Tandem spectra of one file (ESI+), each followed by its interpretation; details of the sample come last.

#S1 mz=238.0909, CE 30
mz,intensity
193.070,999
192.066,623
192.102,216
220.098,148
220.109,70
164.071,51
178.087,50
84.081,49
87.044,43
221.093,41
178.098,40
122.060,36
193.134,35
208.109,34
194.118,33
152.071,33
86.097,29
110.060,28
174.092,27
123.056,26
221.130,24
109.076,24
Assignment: No annotation.

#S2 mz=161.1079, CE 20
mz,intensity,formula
144.081,999,C10H10N+ (loss of NH3)
161.108,823,C10H13N2+ precursor
133.065,112,
105.070,86,C8H9+ (loss of C2H4N2)
44.050,66,C2H6N+ (loss of C8H7N)
118.065,54,C8H8N+ (loss of C2H5N)
133.102,45,
115.054,41,C9H7+ (loss of CH6N2)
117.070,39,
113.071,24,
119.086,23,
Assignment: C10H13N2+; most likely C10H12N2 as [M+H]+. No structure assigned. Estimated probability 0.97.
Chance of each structure for C10H12N2 [M+H]+: Tryptamine, NCCc1c[nH]c2ccccc12, p=0.23; tolazoline, c1ccc(CC2=NCCN2)cc1, p=0.05; not listed, p=0.72

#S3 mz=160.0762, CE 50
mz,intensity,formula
160.076,999,C10H10NO+ precursor
105.070,739,C8H9+ (loss of C2HNO)
98.060,520,
55.054,482,C4H7+ (loss of C6H3NO)
142.087,416,
101.060,354,
118.065,331,C8H8N+ (loss of C2H2O)
60.081,328,
91.054,254,C7H7+ (loss of C3H3NO)
114.092,244,
132.081,229,C9H10N+ (loss of CO)
44.050,218,C2H6N+ (loss of C8H4O)
114.128,214,
100.076,214,
86.060,182,
128.063,176,
130.066,156,C9H8N+ (loss of CH2O)
132.045,150,C8H6NO+ (loss of C2H4)
56.050,131,C3H6N+ (loss of C7H4O)
70.065,128,
117.058,120,C8H7N+•
79.054,116,C6H7+ (loss of C4H3NO)
Assignment: Ion formula C10H10NO+; adduct and structure open. Estimated probability 0.95.

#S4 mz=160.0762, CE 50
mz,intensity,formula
160.076,999,C10H10NO+ precursor
105.070,997,C8H9+ (loss of C2HNO)
55.054,727,C4H7+ (loss of C6H3NO)
98.060,566,
101.060,522,
118.065,463,C8H8N+ (loss of C2H2O)
142.087,462,
60.081,359,
91.055,358,C7H7+ (loss of C3H3NO)
100.076,258,
114.092,244,
114.128,242,
132.081,230,C9H10N+ (loss of CO)
44.050,219,C2H6N+ (loss of C8H4O)
128.062,210,
79.054,201,C6H7+ (loss of C4H3NO)
86.060,197,
142.123,196,
70.065,166,
131.073,164,C9H9N+•
130.065,157,C9H8N+ (loss of CH2O)
114.038,147,
Assignment: C10H10NO+; most likely C10H9NO as [M+H]+. No structure assigned. Estimated probability 0.78.

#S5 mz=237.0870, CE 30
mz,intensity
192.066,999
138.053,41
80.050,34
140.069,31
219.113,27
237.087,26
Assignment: No annotation.

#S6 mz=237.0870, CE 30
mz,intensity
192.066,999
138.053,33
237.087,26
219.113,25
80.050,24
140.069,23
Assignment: No annotation.

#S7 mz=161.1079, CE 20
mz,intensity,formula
144.081,999,C10H10N+ (loss of NH3)
161.108,113,C10H13N2+ precursor
118.065,45,C8H8N+ (loss of C2H5N)
144.045,24,
Assignment: C10H13N2+; most likely C10H12N2 as [M+H]+. No structure assigned. Estimated probability 0.95.

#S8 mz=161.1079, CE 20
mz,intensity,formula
161.108,999,C10H13N2+ precursor
55.054,33,C4H7+ (loss of C6H6N2)
133.065,25,
44.050,19,C2H6N+ (loss of C8H7N)
105.070,15,C8H9+ (loss of C2H4N2)
113.071,15,
144.081,13,C10H10N+ (loss of NH3)
134.097,12,C9H12N+ (loss of HCN)
120.081,10,C8H10N+ (loss of C2H3N)
117.070,9,C9H9+ (loss of CH4N2)
90.055,9,
119.061,8,C7H7N2+ (loss of C3H6)
144.066,7,
133.076,5,C8H9N2+ (loss of C2H4)
101.060,5,
Assignment: Ion formula C10H13N2+; adduct and structure open. Estimated probability 0.99.

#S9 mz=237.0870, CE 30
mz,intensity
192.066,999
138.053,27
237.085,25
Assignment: No annotation.

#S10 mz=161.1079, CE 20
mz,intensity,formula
161.108,999,C10H13N2+ precursor
144.081,812,C10H10N+ (loss of NH3)
133.065,148,
105.070,95,C8H9+ (loss of C2H4N2)
44.050,82,C2H6N+ (loss of C8H7N)
133.101,50,
115.055,38,C9H7+ (loss of CH6N2)
118.066,35,C8H8N+ (loss of C2H5N)
117.070,30,
113.071,29,
130.087,27,
119.086,26,
91.055,24,
90.055,22,
133.076,19,
116.071,17,
101.060,17,
144.045,17,
Assignment: C10H13N2+; most likely C10H12N2 as [M+H]+. No structure assigned. Estimated probability 0.97.
Chance of each structure for C10H12N2 [M+H]+: Tryptamine, NCCc1c[nH]c2ccccc12, p=0.23; tolazoline, c1ccc(CC2=NCCN2)cc1, p=0.05; not listed, p=0.72

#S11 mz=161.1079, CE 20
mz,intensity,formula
161.108,999,C10H13N2+ precursor
144.081,906,C10H10N+ (loss of NH3)
133.065,157,
105.070,94,C8H9+ (loss of C2H4N2)
44.050,82,C2H6N+ (loss of C8H7N)
118.066,52,C8H8N+ (loss of C2H5N)
133.101,50,
115.055,48,C9H7+ (loss of CH6N2)
113.072,33,
117.070,28,
91.055,26,
119.086,26,
116.071,24,
133.077,22,
134.097,21,
Assignment: C10H13N2+; most likely C10H12N2 as [M+H]+. No structure assigned. Estimated probability 0.97.
Chance of each structure for C10H12N2 [M+H]+: Tryptamine, NCCc1c[nH]c2ccccc12, p=0.23; tolazoline, c1ccc(CC2=NCCN2)cc1, p=0.05; not listed, p=0.72

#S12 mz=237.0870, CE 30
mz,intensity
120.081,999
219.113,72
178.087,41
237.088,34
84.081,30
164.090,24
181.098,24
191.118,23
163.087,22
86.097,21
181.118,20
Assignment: Unknown.

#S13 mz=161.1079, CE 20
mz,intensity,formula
161.108,999,C10H13N2+ precursor
144.081,429,C10H10N+ (loss of NH3)
118.065,340,C8H8N+ (loss of C2H5N)
144.045,157,
116.071,89,
44.050,87,C2H6N+ (loss of C8H7N)
113.071,77,
133.065,77,
101.060,40,
105.070,37,C8H9+ (loss of C2H4N2)
143.082,26,
90.055,23,
98.060,21,
133.076,19,C8H9N2+ (loss of C2H4)
133.102,15,
130.086,14,
143.090,12,
91.055,11,
144.102,11,
55.018,10,
115.054,10,
69.034,10,
Assignment: C10H13N2+; most likely C10H12N2 as [M+H]+. No structure assigned. Estimated probability 0.94.

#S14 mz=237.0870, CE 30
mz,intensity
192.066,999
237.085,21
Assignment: No annotation.

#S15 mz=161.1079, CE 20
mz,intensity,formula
144.081,999,C10H10N+ (loss of NH3)
161.108,991,C10H13N2+ precursor
133.065,147,
105.070,97,C8H9+ (loss of C2H4N2)
44.050,77,C2H6N+ (loss of C8H7N)
118.066,61,C8H8N+ (loss of C2H5N)
133.102,53,
115.055,41,C9H7+ (loss of CH6N2)
119.086,27,
143.050,27,
117.070,26,
69.034,22,
130.087,22,
Assignment: C10H13N2+; most likely C10H12N2 as [M+H]+. No structure assigned. Estimated probability 0.96.
Chance of each structure for C10H12N2 [M+H]+: Tryptamine, NCCc1c[nH]c2ccccc12, p=0.22; tolazoline, c1ccc(CC2=NCCN2)cc1, p=0.05; not listed, p=0.73

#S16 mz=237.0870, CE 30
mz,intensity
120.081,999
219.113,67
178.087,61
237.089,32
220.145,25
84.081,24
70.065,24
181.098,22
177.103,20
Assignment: No annotation.

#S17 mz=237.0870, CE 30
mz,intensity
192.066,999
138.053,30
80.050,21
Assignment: Not annotated.

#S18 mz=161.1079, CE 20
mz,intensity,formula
161.108,999,C10H13N2+ precursor
144.081,912,C10H10N+ (loss of NH3)
133.065,154,
44.050,85,C2H6N+ (loss of C8H7N)
105.070,83,C8H9+ (loss of C2H4N2)
118.066,47,C8H8N+ (loss of C2H5N)
133.102,47,
117.070,41,C9H9+ (loss of CH4N2)
115.055,37,C9H7+ (loss of CH6N2)
119.086,36,
91.055,26,
133.077,26,
143.091,24,
113.071,23,
115.087,22,
119.049,20,
144.045,19,
Assignment: C10H13N2+; most likely C10H12N2 as [M+H]+. No structure assigned. Estimated probability 0.97.
Chance of each structure for C10H12N2 [M+H]+: Tryptamine, NCCc1c[nH]c2ccccc12, p=0.23; tolazoline, c1ccc(CC2=NCCN2)cc1, p=0.05; not listed, p=0.72

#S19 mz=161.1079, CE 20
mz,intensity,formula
144.081,999,C10H10N+ (loss of NH3)
161.108,80,C10H13N2+ precursor
Assignment: C10H13N2+; most likely C10H12N2 as [M+H]+. No structure assigned. Estimated probability 0.95.

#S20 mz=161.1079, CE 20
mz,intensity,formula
144.081,999,C10H10N+ (loss of NH3)
161.108,807,C10H13N2+ precursor
133.065,109,
44.050,65,C2H6N+ (loss of C8H7N)
105.070,64,C8H9+ (loss of C2H4N2)
118.065,48,C8H8N+ (loss of C2H5N)
115.055,38,
133.102,35,
117.070,28,
72.045,21,
90.055,21,
Assignment: C10H13N2+; most likely C10H12N2 as [M+H]+. No structure assigned. Estimated probability 0.97.
Chance of each structure for C10H12N2 [M+H]+: Tryptamine, NCCc1c[nH]c2ccccc12, p=0.23; tolazoline, c1ccc(CC2=NCCN2)cc1, p=0.05; not listed, p=0.72

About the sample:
Instrument: Thermo Orbitrap Exploris 480
Preparation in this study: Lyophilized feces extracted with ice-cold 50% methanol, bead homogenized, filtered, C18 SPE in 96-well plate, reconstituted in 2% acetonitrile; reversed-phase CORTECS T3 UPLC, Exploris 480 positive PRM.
Clinical group: ME/CFS patient
Extract: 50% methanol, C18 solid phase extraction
Material: feces
This injection: condition: MECFS; sample source: Fecal sample
Title: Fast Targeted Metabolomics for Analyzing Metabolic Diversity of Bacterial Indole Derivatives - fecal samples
